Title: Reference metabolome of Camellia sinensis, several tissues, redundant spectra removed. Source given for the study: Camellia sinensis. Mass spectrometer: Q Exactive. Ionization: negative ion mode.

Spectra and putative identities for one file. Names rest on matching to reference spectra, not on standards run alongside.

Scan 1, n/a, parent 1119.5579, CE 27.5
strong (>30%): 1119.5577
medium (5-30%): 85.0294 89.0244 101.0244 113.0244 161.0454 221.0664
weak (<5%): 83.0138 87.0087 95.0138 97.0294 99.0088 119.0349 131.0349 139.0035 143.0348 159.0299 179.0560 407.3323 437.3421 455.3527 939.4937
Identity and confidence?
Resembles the [M-H]- spectrum of Primulasaponin (CC1OC(OC2C(OC3C(O)C(C(=O)O)OC(OC4CCC5(C)C(CCC6(C)C5CCC57OCC8(CCC(C)(C)CC85)C(O)CC67C)C4(C)C)C3OC3OC(CO)C(O)C(O)C3O)OC(CO)C(O)C2O)C(O)C(O)C1O, m/z 1103.5644); the precursor differs by +O. Ion C54H87O24-, neutral C54H88O24. Reads as an extra oxygen (hydroxylated or oxidized form). Treat the relationship as a lead only.

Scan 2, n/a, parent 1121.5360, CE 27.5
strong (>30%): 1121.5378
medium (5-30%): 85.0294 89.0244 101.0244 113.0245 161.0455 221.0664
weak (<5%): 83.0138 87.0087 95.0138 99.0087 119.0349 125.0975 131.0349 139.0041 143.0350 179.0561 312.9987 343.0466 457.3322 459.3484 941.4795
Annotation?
Likely formula C53H86O25 ([M-H]-, ion C53H85O25-). (p = 0.98)

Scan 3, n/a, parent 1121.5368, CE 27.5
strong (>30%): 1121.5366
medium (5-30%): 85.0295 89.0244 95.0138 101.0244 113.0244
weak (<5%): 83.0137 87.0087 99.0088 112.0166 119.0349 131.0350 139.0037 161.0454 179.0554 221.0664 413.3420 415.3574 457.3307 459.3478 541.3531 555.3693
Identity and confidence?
Likely formula C53H86O25 ([M-H]-, ion C53H85O25-). (p = 0.96)

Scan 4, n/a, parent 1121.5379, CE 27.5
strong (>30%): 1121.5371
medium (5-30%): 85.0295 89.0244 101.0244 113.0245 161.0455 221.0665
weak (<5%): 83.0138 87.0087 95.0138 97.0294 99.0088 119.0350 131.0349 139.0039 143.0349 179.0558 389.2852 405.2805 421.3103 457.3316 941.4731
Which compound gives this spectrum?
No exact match. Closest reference: Pseudoprotogracillin, CC1=C(CCC(C)COC2OC(CO)C(O)C(O)C2O)OC2CC3C4CC=C5CC(OC6OC(CO)C(O)C(OC7OC(CO)C(O)C(O)C7O)C6OC6OC(C)C(O)C(O)C6O)CCC5(C)C4CCC3(C)C12 ([M+HCOO]- 1091.5280), shifted by +30.0106 (+CH2O). Formula C52H84O23, [M+HCOO]-. The formula is firmer than the structure.

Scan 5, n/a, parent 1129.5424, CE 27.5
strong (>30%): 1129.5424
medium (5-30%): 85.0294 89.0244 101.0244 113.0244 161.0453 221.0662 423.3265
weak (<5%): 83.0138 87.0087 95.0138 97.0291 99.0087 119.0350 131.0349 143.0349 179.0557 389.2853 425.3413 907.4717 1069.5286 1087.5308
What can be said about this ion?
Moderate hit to Escin, C12(C)CC(O)C3(CO)C(CC(C)(C)C(OC(=O)C(C)=CC)C3OC(C)=O)C1=CCC1C3(C)CCC(OC4OC(C(=O)O)C(OC5OC(CO)C(O)C(O)C5O)C(O)C4OC4OC(CO)C(O)C(O)C4O)C(C)(CO)C3CCC12C; C55H86O24 as [M-H]-. The formula is firmer than the structure. The isomer isoescin Ib (CC=C(C)C(=O)OC1C(O)C2(COC(C)=O)C(O)CC3(C)C(=CCC4C5(C)CCC(OC6OC(C(=O)O)C(OC7OC(CO)C(O)C(O)C7O)C(O)C6OC6OC(CO)C(O)C(O)C6O)C(C)(CO)C5CCC43C)C2CC1(C)C) fits about as well. Class: Lipids and lipid-like molecules > Prenol lipids.
